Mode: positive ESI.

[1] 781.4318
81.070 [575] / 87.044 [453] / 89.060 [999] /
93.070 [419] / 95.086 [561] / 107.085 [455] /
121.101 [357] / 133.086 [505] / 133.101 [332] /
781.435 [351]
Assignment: Best formula C41H64O14 as [M+H]+; not identified further. It comes off at 7.4 min.
Peak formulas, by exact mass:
  81.070: C6H9+
  87.044: C4H7O2+
  89.060: C4H9O2+
  93.070: C7H9+
  95.086: C7H11+
  107.085: C8H11+
  781.435: C41H65O14+ (precursor)

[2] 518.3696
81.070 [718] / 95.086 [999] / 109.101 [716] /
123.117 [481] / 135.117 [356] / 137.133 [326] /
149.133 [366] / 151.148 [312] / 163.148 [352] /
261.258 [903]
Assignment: C27H52NO8+; most likely C27H48O8 as [M+NH4]+. No structure assigned. Class: Carboxylic acids and derivatives. Estimated probability 0.95. It comes off at 7.5 min.
Peak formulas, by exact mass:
  81.070: C6H9+
  95.086: C7H11+
  109.101: C8H13+
  123.117: C9H15+
  135.117: C10H15+
  137.133: C10H17+
  149.133: C11H17+
  151.148: C11H19+
  163.148: C12H19+
  261.258: C19H33+

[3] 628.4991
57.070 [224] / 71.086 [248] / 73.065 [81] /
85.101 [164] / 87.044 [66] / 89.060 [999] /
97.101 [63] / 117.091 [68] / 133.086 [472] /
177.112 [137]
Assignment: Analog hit: Polidocanol | CCCCCCCCCCCCOCCOCCOCCOCCOCCOCCOCCOCCOCCO | [M+NH4]+ | delta +28.0313 | +C2H4. 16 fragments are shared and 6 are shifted. Ion C32H70NO10+, neutral C32H66O10. Most simply C2H4 more (chain two carbons longer, or two methyls), position undetermined. It comes off at 7.6 min.
Peak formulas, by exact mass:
  57.070: C4H9+
  71.086: C5H11+
  73.065: C4H9O+
  85.101: C6H13+
  87.044: C4H7O2+
  89.060: C4H9O2+
  97.101: C7H13+
  117.091: C6H13O2+
  177.112: C8H17O4+

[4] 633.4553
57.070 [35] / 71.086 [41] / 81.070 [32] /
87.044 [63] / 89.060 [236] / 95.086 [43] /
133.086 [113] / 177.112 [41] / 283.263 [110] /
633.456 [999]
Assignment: C32H66NaO10+; most likely C32H66O10 as [M+Na]+. No structure assigned. Class: Organooxygen compounds. This ion alone may not settle the call. Estimated probability 0.92. It comes off at 7.6 min.
Peak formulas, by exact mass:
  57.070: C4H9+
  71.086: C5H11+
  81.070: C6H9+
  87.044: C4H7O2+
  89.060: C4H9O2+
  95.086: C7H11+
  177.112: C8H17O4+
  283.263: C18H35O2+
  633.456: C32H66NaO10+ (precursor)

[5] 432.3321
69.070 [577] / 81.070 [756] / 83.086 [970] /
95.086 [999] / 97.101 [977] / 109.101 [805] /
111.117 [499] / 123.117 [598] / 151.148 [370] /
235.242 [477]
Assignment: C23H46NO6+; most likely C23H42O6 as [M+NH4]+. No structure assigned. Estimated probability 0.99. It comes off at 7.7 min.
Peak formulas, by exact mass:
  69.070: C5H9+
  81.070: C6H9+
  83.086: C6H11+
  95.086: C7H11+
  97.101: C7H13+
  109.101: C8H13+
  111.117: C8H15+
  123.117: C9H15+
  151.148: C11H19+
  235.242: C17H31+ (loss of C6H15NO6)

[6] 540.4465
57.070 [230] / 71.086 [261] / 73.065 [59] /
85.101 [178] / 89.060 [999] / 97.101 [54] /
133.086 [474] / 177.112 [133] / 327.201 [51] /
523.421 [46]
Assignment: C28H62NO8+; most likely C28H58O8 as [M+NH4]+. No structure assigned. Class: Organooxygen compounds. Estimated probability 0.98. It comes off at 7.7 min.
Peak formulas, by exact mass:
  57.070: C4H9+
  71.086: C5H11+
  73.065: C4H9O+
  85.101: C6H13+
  97.101: C7H13+
  327.201: C14H31O8+
  523.421: C28H59O8+ (loss of NH3)
Chance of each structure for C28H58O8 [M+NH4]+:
  CCCCCCCCCCCCCCOCCOCCOCCOCCOCCOCCOCCO 48%
  not listed 52%

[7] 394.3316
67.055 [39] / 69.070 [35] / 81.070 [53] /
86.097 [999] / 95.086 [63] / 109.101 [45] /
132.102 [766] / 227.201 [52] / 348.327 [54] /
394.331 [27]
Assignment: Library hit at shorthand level: FA 18:2 amide of leucine | C24H43NO3 | [M+H]+. It comes off at 7.8 min.
Peak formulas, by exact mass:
  67.055: C5H7+
  69.070: C5H9+
  81.070: C6H9+
  86.097: C5H12N+
  95.086: C7H11+
  109.101: C8H13+
  132.102: C6H14NO2+
  227.201: C14H27O2+ (loss of C10H17NO)
  348.327: C23H42NO+ (loss of CH2O2)
  394.331: C24H44NO3+ (precursor)

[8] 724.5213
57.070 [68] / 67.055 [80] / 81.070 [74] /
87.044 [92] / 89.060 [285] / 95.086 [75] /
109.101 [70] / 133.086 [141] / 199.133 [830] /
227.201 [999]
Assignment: C37H74NO12+; most likely C37H70O12 as [M+NH4]+. No structure assigned. Estimated probability 0.97. It comes off at 7.9 min.
Peak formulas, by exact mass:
  57.070: C4H9+
  67.055: C5H7+
  81.070: C6H9+
  87.044: C4H7O2+
  89.060: C4H9O2+
  95.086: C7H11+
  109.101: C8H13+
  199.133: C11H19O3+
  227.201: C14H27O2+

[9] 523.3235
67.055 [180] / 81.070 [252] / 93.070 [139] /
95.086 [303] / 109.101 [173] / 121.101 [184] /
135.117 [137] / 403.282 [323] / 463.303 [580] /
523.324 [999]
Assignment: C27H48NaO8+; most likely C27H48O8 as [M+Na]+. No structure assigned. Estimated probability 0.91. It comes off at 7.9 min.
Peak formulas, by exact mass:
  67.055: C5H7+
  81.070: C6H9+
  93.070: C7H9+
  95.086: C7H11+
  109.101: C8H13+
  135.117: C10H15+
  463.303: C25H44NaO6+ (loss of C2H4O2)
  523.324: C27H48NaO8+ (precursor)

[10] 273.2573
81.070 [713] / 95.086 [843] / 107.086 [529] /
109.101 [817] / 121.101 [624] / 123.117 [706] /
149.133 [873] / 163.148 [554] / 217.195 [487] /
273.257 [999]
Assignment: Ion formula C20H33+; adduct and structure open. Estimated probability 1.00. It comes off at 7.9 min.
Peak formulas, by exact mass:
  81.070: C6H9+ (loss of C14H24)
  95.086: C7H11+ (loss of C13H22)
  107.086: C8H11+ (loss of C12H22)
  109.101: C8H13+ (loss of C12H20)
  123.117: C9H15+ (loss of C11H18)
  149.133: C11H17+ (loss of C9H16)
  163.148: C12H19+ (loss of C8H14)
  217.195: C16H25+ (loss of C4H8)
  273.257: C20H33+ (precursor)

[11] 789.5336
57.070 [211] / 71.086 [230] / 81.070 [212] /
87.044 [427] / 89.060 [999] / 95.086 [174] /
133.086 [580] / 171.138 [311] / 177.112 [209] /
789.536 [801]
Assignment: C40H78NaO13+; most likely C40H78O13 as [M+Na]+. No structure assigned. This ion alone may not settle the call. Estimated probability 0.91. It comes off at 8.0 min.
Peak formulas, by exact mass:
  57.070: C4H9+
  71.086: C5H11+
  81.070: C6H9+
  87.044: C4H7O2+
  89.060: C4H9O2+
  95.086: C7H11+
  171.138: C10H19O2+
  177.112: C8H17O4+
  789.536: C40H78NaO13+ (precursor)

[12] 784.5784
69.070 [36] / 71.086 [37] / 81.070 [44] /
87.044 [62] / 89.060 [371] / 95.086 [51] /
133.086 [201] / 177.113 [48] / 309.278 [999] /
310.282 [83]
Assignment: C40H82NO13+; most likely C40H78O13 as [M+NH4]+. No structure assigned. Estimated probability 0.97. It comes off at 8.0 min.
Peak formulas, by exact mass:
  81.070: C6H9+
  87.044: C4H7O2+
  89.060: C4H9O2+
  95.086: C7H11+
  177.113: C8H17O4+
  309.278: C20H37O2+
Chance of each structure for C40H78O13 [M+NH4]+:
  CCCCCCCCC=CCCCCCCCC(=O)OCCOCCOCCOCCOCCOCCOCCOCCOCCOCCOCCO (in silico) 20%
  not listed 80%

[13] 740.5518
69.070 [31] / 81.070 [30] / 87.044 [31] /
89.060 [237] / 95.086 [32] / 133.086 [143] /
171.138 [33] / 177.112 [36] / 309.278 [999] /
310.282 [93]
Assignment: C38H78NO12+; most likely C38H74O12 as [M+NH4]+. No structure assigned. Class: Fatty Acyls. Estimated probability 1.00. It comes off at 8.0 min.
Peak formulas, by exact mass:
  89.060: C4H9O2+
  309.278: C20H37O2+
Chance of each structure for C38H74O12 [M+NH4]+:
  CCCCCCCCC=CCCCCCCCC(=O)OCCOCCOCCOCCOCCOCCOCCOCCOCCOCCO (in silico) 22%
  not listed 78%

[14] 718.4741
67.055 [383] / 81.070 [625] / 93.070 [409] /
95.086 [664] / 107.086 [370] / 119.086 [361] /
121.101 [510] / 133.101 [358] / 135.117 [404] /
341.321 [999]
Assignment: Formula only (level 4): C37H64O12, [M+NH4]+. It comes off at 8.2 min.
Peak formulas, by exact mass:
  67.055: C5H7+
  81.070: C6H9+
  93.070: C7H9+
  95.086: C7H11+
  107.086: C8H11+
  119.086: C9H11+
  135.117: C10H15+
  341.321: C25H41+

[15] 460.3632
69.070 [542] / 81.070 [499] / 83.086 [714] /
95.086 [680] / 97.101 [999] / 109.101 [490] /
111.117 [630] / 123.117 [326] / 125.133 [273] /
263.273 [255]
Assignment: C25H50NO6+; most likely C25H46O6 as [M+NH4]+. No structure assigned. Estimated probability 0.93. It comes off at 8.2 min.
Peak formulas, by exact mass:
  69.070: C5H9+
  81.070: C6H9+
  83.086: C6H11+
  95.086: C7H11+
  97.101: C7H13+
  109.101: C8H13+
  111.117: C8H15+
  123.117: C9H15+
  125.133: C9H17+
  263.273: C19H35+ (loss of C6H15NO6)

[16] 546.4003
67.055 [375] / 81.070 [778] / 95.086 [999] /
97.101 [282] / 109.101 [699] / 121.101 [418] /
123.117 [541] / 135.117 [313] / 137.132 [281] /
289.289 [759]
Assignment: C29H56NO8+; most likely C29H52O8 as [M+NH4]+. No structure assigned. Class: Carboxylic acids and derivatives. Estimated probability 0.98. It comes off at 8.2 min.
Peak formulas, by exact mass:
  67.055: C5H7+
  81.070: C6H9+
  95.086: C7H11+
  97.101: C7H13+
  109.101: C8H13+
  123.117: C9H15+
  135.117: C10H15+
  137.132: C10H17+
  289.289: C21H37+

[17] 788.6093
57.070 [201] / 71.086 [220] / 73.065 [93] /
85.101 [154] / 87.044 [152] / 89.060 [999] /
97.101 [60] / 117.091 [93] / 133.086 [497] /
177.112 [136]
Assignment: C40H86NO13+; most likely C40H82O13 as [M+NH4]+. No structure assigned. Estimated probability 0.99. It comes off at 8.2 min.
Peak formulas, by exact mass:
  57.070: C4H9+
  71.086: C5H11+
  73.065: C4H9O+
  85.101: C6H13+
  87.044: C4H7O2+
  89.060: C4H9O2+
  97.101: C7H13+
  117.091: C6H13O2+
  177.112: C8H17O4+
Chance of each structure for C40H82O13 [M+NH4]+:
  CCCCCCCCCCCCCCCCOCCOCCOCCOCCOCCOCCOCCOCCOCCOCCOCCOCCO 30%
  not listed 70%

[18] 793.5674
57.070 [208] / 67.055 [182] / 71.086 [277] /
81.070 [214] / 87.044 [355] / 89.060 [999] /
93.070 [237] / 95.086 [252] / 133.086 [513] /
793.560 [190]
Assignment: C40H82NaO13+; most likely C40H82O13 as [M+Na]+. No structure assigned. Class: Organooxygen compounds. This ion alone may not settle the call. Estimated probability 0.92. It comes off at 8.3 min.
Peak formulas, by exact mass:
  57.070: C4H9+
  67.055: C5H7+
  71.086: C5H11+
  81.070: C6H9+
  87.044: C4H7O2+
  89.060: C4H9O2+
  93.070: C7H9+
  95.086: C7H11+
  793.560: C40H82NaO13+ (precursor)

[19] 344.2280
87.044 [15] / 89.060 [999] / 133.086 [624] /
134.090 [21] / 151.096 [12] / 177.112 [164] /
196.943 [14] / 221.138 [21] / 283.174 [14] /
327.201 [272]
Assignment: heptaethylene glycol, OCCOCCOCCOCCOCCOCCOCCO; C14H30O8, [M+NH4]+. No standard was run. Class: Organooxygen compounds. Estimated probability 0.96. It comes off at 8.3 min.
Peak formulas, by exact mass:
  89.060: C4H9O2+ (*CCOCCO)
  177.112: C8H17O4+ (*CCOCCOCCOCCO)
  327.201: C14H31O8+ (loss of NH3)
Chance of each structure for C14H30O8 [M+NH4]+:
  heptaethylene glycol, OCCOCCOCCOCCOCCOCCOCCO 96%
  not listed 4%

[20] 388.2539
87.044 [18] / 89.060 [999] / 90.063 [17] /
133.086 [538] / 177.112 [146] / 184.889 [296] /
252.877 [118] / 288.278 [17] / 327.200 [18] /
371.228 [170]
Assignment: Octaethylene glycol, OCCOCCOCCOCCOCCOCCOCCOCCO; C16H34O9, [M+NH4]+. No standard was run. Class: Organooxygen compounds. Estimated probability 0.91. It comes off at 8.5 min.
Peak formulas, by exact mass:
  89.060: C4H9O2+ (*CCOCCO)
  177.112: C8H17O4+ (*CCOCCOCCOCCO)
  371.228: C16H35O9+ (loss of NH3)
Chance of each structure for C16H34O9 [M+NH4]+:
  Octaethylene glycol, OCCOCCOCCOCCOCCOCCOCCOCCO 91%
  not listed 9%

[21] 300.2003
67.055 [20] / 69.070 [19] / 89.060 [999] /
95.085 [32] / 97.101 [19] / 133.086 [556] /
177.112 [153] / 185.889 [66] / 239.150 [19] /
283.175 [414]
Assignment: Hexaethylene glycol, OCCOCCOCCOCCOCCOCCO; C12H26O7, [M+NH4]+. No standard was run. Class: Organooxygen compounds. Estimated probability 0.94. It comes off at 8.6 min.
Peak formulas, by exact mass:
  89.060: C4H9O2+ (*CCOCCO)
  283.175: C12H27O7+ (loss of NH3)
Chance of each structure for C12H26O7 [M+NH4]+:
  Hexaethylene glycol, OCCOCCOCCOCCOCCOCCO 94%
  not listed 6%

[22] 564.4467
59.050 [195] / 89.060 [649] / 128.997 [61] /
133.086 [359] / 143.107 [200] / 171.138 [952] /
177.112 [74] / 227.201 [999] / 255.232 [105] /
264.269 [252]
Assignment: Ion formula C30H62NO8+; adduct and structure open. Estimated probability 0.96. It comes off at 8.8 min.
Peak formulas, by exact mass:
  59.050: C3H7O+
  143.107: C8H15O2+
  171.138: C10H19O2+
  227.201: C14H27O2+
  255.232: C16H31O2+
  264.269: C18H34N+

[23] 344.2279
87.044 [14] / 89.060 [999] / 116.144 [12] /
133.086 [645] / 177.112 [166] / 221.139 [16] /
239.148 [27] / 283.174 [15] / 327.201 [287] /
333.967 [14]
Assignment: heptaethylene glycol, OCCOCCOCCOCCOCCOCCOCCO; C14H30O8, [M+NH4]+. No standard was run. Class: Organooxygen compounds. Estimated probability 0.96. It comes off at 8.8 min.
Peak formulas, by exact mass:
  89.060: C4H9O2+ (*CCOCCO)
  177.112: C8H17O4+ (*CCOCCOCCOCCO)
  327.201: C14H31O8+ (loss of NH3)
Chance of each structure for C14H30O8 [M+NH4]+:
  heptaethylene glycol, OCCOCCOCCOCCOCCOCCOCCO 96%
  not listed 4%

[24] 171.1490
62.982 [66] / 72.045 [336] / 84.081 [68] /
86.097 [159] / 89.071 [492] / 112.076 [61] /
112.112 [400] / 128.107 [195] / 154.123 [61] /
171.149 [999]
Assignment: C9H19N2O+; most likely C9H18N2O as [M+H]+. No structure assigned. Estimated probability 0.82. It comes off at 8.8 min.
Peak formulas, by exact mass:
  72.045: C3H6NO+ (loss of C6H13N)
  84.081: C5H10N+ (loss of C4H9NO)
  86.097: C5H12N+ (loss of C4H7NO)
  89.071: C3H9N2O+ (loss of C6H10)
  112.076: C6H10NO+ (loss of C3H9N)
  112.112: C7H14N+ (loss of C2H5NO)
  128.107: C7H14NO+ (loss of C2H5N)
  154.123: C9H16NO+ (loss of NH3)
  171.149: C9H19N2O+ (precursor)

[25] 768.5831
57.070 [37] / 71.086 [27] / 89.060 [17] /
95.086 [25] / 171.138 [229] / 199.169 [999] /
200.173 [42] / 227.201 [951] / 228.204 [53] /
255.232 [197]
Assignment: C40H82NO12+; most likely C40H78O12 as [M+NH4]+. No structure assigned. Class: Glycerolipids. Estimated probability 0.99. It comes off at 9.0 min.
Peak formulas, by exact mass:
  171.138: C10H19O2+
  199.169: C12H23O2+
  227.201: C14H27O2+
  255.232: C16H31O2+
Chance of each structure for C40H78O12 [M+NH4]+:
  CCCCCCCCCCCC(=O)OCCOCCOCCOCCOCCOCCOCCOCCOCCOC(=O)CCCCCCCCC 44%
  CCCCCCCCCCCCCC(=O)OCCOCCOCCOCCOCCOCCOCCOCCOCCOC(=O)CCCCCCC (in silico) 8%
  not listed 48%

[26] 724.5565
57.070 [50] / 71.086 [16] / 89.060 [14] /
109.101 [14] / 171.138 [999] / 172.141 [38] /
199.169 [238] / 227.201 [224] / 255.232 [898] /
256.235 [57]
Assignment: C38H78NO11+; most likely C38H74O11 as [M+NH4]+. No structure assigned. Class: Glycerolipids. Estimated probability 0.97. It comes off at 9.0 min.
Peak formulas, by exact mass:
  57.070: C4H9+
  171.138: C10H19O2+
  199.169: C12H23O2+
  227.201: C14H27O2+
  255.232: C16H31O2+
Chance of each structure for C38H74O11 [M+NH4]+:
  CCCCCCCCCCCCCC(=O)OCCOCCOCCOCCOCCOCCOCCOCCOC(=O)CCCCCCC (in silico) 18%
  CCCCCCCCCCCC(=O)OCCOCCOCCOCCOCCOCCOCCOCCOC(=O)CCCCCCCCC 4%
  not listed 78%

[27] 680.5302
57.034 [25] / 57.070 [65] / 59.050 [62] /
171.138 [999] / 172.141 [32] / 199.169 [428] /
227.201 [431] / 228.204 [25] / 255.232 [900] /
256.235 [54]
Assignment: C36H74NO10+; most likely C36H70O10 as [M+NH4]+. No structure assigned. Estimated probability 0.98. It comes off at 9.1 min.
Peak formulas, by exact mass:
  57.070: C4H9+
  59.050: C3H7O+
  171.138: C10H19O2+
  199.169: C12H23O2+
  227.201: C14H27O2+
  255.232: C16H31O2+
Chance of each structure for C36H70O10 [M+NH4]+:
  CCCCCCCCCCCCCC(=O)OCCOCCOCCOCCOCCOCCOCCOC(=O)CCCCCCC (in silico) 20%
  not listed 80%

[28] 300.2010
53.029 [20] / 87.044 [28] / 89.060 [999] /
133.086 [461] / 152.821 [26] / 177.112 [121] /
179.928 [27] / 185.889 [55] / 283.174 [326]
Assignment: Hexaethylene glycol, OCCOCCOCCOCCOCCOCCO; C12H26O7, [M+NH4]+. No standard was run. Estimated probability 0.94. It comes off at 9.2 min.
Peak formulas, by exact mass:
  89.060: C4H9O2+ (*CCOCCO)
  283.174: C12H27O7+ (loss of NH3)
Chance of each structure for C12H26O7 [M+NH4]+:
  Hexaethylene glycol, OCCOCCOCCOCCOCCOCCO 94%
  not listed 6%

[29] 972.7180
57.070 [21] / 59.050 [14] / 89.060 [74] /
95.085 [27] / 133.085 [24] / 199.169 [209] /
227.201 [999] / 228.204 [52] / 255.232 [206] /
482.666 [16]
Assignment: C50H102NO16+; most likely C50H98O16 as [M+NH4]+. No structure assigned. Class: Glycerolipids. Estimated probability 0.94. It comes off at 9.2 min.
Peak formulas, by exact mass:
  89.060: C4H9O2+
  199.169: C12H23O2+
  227.201: C14H27O2+
  255.232: C16H31O2+
Chance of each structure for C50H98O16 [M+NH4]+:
  CCCCCCCCCCCC(=O)OCCOCCOCCOCCOCCOCCOCCOCCOCCOCCOCCOCCOCCOC(=O)CCCCCCCCCCC 30%
  CCCCCCCCCCCCCC(=O)OCCOCCOCCOCCOCCOCCOCCOCCOCCOCCOCCOCCOCCOC(=O)CCCCCCCCC (in silico) 8%
  not listed 62%

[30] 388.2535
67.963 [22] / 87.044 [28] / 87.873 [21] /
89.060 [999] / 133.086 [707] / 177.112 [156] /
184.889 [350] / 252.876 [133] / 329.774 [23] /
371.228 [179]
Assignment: Octaethylene glycol, OCCOCCOCCOCCOCCOCCOCCOCCO; C16H34O9, [M+NH4]+. No standard was run. Estimated probability 0.91. It comes off at 9.4 min.
Peak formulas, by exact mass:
  89.060: C4H9O2+ (*CCOCCO)
  177.112: C8H17O4+ (*CCOCCOCCOCCO)
  371.228: C16H35O9+ (loss of NH3)
Chance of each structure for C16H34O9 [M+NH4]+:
  Octaethylene glycol, OCCOCCOCCOCCOCCOCCOCCOCCO 91%
  not listed 9%

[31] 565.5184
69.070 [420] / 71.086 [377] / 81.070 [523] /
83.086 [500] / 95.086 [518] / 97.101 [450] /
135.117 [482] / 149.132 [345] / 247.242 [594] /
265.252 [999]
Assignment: Ion formula C36H69O4+; adduct and structure open. Estimated probability 0.98. It comes off at 9.4 min.
Peak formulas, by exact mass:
  69.070: C5H9+
  71.086: C5H11+
  81.070: C6H9+
  83.086: C6H11+
  95.086: C7H11+
  97.101: C7H13+
  135.117: C10H15+
  149.132: C11H17+
  247.242: C18H31+
  265.252: C18H33O+

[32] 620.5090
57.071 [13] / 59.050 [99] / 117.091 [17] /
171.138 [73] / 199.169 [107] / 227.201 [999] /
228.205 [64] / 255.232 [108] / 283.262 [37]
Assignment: Ion formula C34H70NO8+; adduct and structure open. Class: Fatty Acyls. Estimated probability 0.96. It comes off at 9.5 min.
Peak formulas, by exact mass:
  59.050: C3H7O+
  171.138: C10H19O2+
  199.169: C12H23O2+
  227.201: C14H27O2+
  255.232: C16H31O2+

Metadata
Source: Homo sapiens
Acquired on: Q Exactive
Study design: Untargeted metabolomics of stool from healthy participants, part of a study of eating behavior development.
Material: stool
Extract: ethanol-water (9:1)
Clinical group: healthy
Method: C18 RP-UHPLC, Q Exactive, positive mode
Project: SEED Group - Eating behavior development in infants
